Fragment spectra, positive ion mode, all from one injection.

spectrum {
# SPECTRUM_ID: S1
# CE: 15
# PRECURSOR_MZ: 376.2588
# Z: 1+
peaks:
• [125.071]=4 C6H9N2O+
• [126.056]=3 C6H8NO2+
• [191.118]=3 C11H15N2O+
• [208.145]=3 C11H18N3O+
• [209.128]=12 C11H17N2O2+
• [210.132]=1
• [218.129]=5 C12H16N3O+
• [219.113]=2 C12H15N2O2+
• [275.175]=11 C16H23N2O2+
• [276.178]=2
• [292.202]=13 C16H26N3O2+ (loss of C5H8O)
• [293.186]=10 C16H25N2O3+ (loss of C5H9N)
• [293.205]=2
• [294.189]=2
• [302.186]=24 C17H24N3O2+ (loss of C4H10O)
• [303.189]=4
• [358.249]=2 C21H32N3O2+ (loss of H2O)
• [376.259]=100 C21H34N3O3+ (precursor)
}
Ion C21H34N3O3+, likely [M+H]+ of C21H33N3O3; structure open. (p = 0.94). RT 80 s.
Possible structures for C21H33N3O3 [M+H]+ (probability): CC(C)(C)C(=O)Nc1cc(NC(=O)C(C)(C)C)cc(NC(=O)C(C)(C)C)c1: 0.62 | none of these: 0.38

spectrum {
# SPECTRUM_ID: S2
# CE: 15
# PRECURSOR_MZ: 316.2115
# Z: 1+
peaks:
• [102.091]=52 C5H12NO+
• [105.069]=7
• [106.084]=5
• [107.086]=5 C8H11+
• [115.039]=13 C5H7O3+
• [123.115]=13
• [126.053]=7
• [130.076]=5
• [159.065]=68 C7H11O4+
• [172.089]=4
• [176.089]=5
• [177.054]=5
• [207.115]=5
• [216.123]=100 C10H18NO4+
• [217.128]=7
• [298.311]=10
• [299.310]=5
• [316.210]=30 C16H30NO5+ (precursor)
}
Composition C16H30NO5+; not identified further. (p = 0.90). RT 84 s.
Possible structures (probability): COC(=O)CCC(=O)OCCN1C(C)(C)CC(O)CC1(C)C as [M+H]+: 0.32 | C=C(CC(=O)OC)OOCCN1C(C)(C)CC(O)CC1(C)C as [M+H]+: 0.16 | Artemether, COC1OC2OC3(C)CCC4C(C)CCC(C1C)C24OO3 as [M+NH4]+: 0.06 | none of these: 0.46

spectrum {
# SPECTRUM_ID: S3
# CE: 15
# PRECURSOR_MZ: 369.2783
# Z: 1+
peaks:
• [105.070]=31 C8H9+
• [119.086]=25 C9H11+
• [129.070]=22 C10H9+
• [131.086]=33 C10H11+
• [133.102]=33 C10H13+
• [143.085]=33 C11H11+
• [145.102]=51 C11H13+
• [147.116]=20 C11H15+
• [157.101]=27 C12H13+
• [159.117]=33 C12H15+
• [171.117]=26 C13H15+
• [183.117]=19 C14H15+
• [185.132]=37 C14H17+
• [199.148]=32 C15H19+
• [213.164]=37 C16H21+
• [239.180]=33 C18H23+
• [319.243]=21 C24H31+ (loss of CH6O2)
• [369.279]=100 C25H37O2+ (precursor)
}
Ion C25H37O2+, likely [M+H-2H2O]+ of C25H40O4; structure open. Likely class: Steroids and steroid derivatives. (p = 0.77). RT 90 s.

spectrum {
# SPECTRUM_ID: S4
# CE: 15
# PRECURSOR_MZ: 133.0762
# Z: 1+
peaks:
• [104.050]=3 C7H6N+ (loss of CH3N)
• [106.065]=14 C7H8N+ (loss of HCN)
• [117.046]=2
• [118.053]=35 C7H6N2+•
• [119.057]=2
• [131.061]=15
• [133.076]=100 C8H9N2+ (precursor)
}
Ion C8H9N2+, likely [M+H]+ of C8H8N2; structure open. (p = 0.99). RT 94 s.
Possible structures for C8H8N2 [M+H]+ (probability): 5-Methylbenzimidazole, Cc1ccc2nc[nH]c2c1: 0.52 | 4-methyl-1H-benzimidazole, Cc1cccc2[nH]cnc12: 0.08 | none of these: 0.40

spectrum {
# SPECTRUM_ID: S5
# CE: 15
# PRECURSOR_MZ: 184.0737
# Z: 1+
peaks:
• [100.990]=3
• [104.108]=7 C5H14NO+ (loss of HPO3)
• [125.000]=100 C2H6O4P+ (loss of C3H9N)
• [141.070]=3
• [166.062]=7 C5H13NO3P+ (loss of H2O)
• [184.074]=14 C5H15NO4P+ (precursor)
}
Composition C5H15NO4P+; not identified further. Possibly formed in the source. (p = 1.00). RT 108 s.

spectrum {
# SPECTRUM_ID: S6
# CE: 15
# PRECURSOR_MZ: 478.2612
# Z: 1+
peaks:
• [105.070]=29 C8H9+
• [119.086]=23 C9H11+
• [126.022]=100 C2H8NO3S+
• [131.085]=23 C10H11+
• [145.101]=33 C11H13+
• [147.117]=24 C11H15+
• [157.101]=31 C12H13+
• [159.117]=38 C12H15+
• [185.133]=24 C14H17+
• [199.148]=30 C15H19+
• [208.064]=25 C7H14NO4S+
• [319.241]=22 C24H31+
• [335.236]=58 C24H31O+
• [337.252]=40 C24H33O+
• [353.247]=52 C24H33O2+
• [460.250]=22 C26H38NO4S+ (loss of H2O)
• [462.265]=39
• [478.260]=26 C26H40NO5S+ (precursor)
}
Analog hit: taurohyocholic acid | CC(CCC(=O)NCCS(=O)(=O)O)C1CCC2C3C(O)C(O)C4CC(O)CCC4(C)C3CCC12C | [M+H-2H2O]+ | delta -2.0157 | -H2. 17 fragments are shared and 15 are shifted. Ion formula C26H40NO5S+. The scaffold is a hypothesis. RT 116 s.

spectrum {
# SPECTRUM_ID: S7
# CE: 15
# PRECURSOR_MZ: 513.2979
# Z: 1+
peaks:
• [108.011]=16 C2H6NO2S+
• [126.022]=100 C2H8NO3S+
• [145.101]=14 C11H13+
• [159.117]=23 C12H15+
• [307.242]=14
• [317.226]=16
• [335.237]=52
• [337.252]=22
• [353.247]=42
• [355.262]=19 C19H35N2O4+
• [370.274]=16 C24H36NO2+
• [460.250]=33 C26H38NO4S+ (loss of 2 H2O + NH3)
• [461.254]=13
• [462.264]=20
• [478.262]=46 C26H40NO5S+ (loss of H2O + NH3)
• [480.277]=37
• [496.271]=41 C26H42NO6S+ (loss of NH3)
• [513.299]=31 C26H45N2O6S+ (precursor)
}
Composition C26H45N2O6S+; not identified further. Another ion of the same compound would help confirm this. (p = 0.93). RT 118 s.

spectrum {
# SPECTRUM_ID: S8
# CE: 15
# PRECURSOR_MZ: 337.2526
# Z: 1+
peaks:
• [105.070]=17 C8H9+
• [128.062]=15 C10H8+•
• [129.071]=16 C10H9+
• [131.085]=18 C10H11+
• [143.086]=22 C11H11+
• [145.102]=19 C11H13+
• [155.086]=22 C12H11+
• [157.101]=22 C12H13+
• [159.117]=24 C12H15+
• [167.086]=15 C13H11+
• [169.102]=23 C13H13+
• [181.101]=20 C14H13+
• [183.117]=24 C14H15+
• [197.133]=16 C15H17+
• [209.133]=33 C16H17+
• [223.148]=18 C17H19+
• [319.241]=34 C24H31+ (loss of H2O)
• [337.252]=100 C24H33O+ (precursor)
}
Ion formula probably C24H33O+. (p = 0.55). RT 123 s.

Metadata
MS platform: Waters SYNAPT G2-S
